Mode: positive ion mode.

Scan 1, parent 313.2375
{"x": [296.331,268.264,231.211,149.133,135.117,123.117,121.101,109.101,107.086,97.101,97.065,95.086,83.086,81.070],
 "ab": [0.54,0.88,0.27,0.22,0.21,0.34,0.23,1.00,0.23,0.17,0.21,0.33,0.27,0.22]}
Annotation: The ion is C18H33O4+. Observed at 9.7 min.

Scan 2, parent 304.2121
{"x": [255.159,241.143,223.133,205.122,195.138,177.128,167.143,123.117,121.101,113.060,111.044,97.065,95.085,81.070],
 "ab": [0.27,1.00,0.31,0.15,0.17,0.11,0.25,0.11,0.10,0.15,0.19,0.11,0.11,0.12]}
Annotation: C15H30NO5+; most likely C15H26O5 as [M+NH4]+. No structure assigned. Observed at 9.7 min.

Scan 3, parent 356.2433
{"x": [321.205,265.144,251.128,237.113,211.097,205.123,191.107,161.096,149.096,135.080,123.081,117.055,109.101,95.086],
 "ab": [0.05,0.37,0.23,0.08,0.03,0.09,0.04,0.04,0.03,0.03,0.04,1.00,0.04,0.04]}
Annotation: C19H34NO5+; most likely C19H30O5 as [M+NH4]+. No structure assigned. Observed at 9.8 min.

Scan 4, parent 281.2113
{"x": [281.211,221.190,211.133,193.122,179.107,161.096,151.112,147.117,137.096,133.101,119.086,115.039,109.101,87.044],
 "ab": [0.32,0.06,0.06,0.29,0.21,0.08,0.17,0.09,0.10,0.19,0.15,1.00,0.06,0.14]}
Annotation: The ion is C17H29O3+. Observed at 9.9 min.

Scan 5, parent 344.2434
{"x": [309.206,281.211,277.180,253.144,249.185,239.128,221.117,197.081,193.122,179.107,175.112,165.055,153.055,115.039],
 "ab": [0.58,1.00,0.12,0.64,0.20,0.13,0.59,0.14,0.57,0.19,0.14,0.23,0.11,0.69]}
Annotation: C18H34NO5+; most likely C18H30O5 as [M+NH4]+. No structure assigned. Observed at 9.9 min.

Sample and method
Source given for the study: environmental samples
MS platform: Q Exactive
Study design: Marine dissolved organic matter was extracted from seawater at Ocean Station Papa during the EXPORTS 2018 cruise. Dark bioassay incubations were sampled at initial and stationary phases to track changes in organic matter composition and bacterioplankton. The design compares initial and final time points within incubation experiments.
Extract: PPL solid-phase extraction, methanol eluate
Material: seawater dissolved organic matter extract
Setting: dark incubation experiment
Time: initial
Dataset: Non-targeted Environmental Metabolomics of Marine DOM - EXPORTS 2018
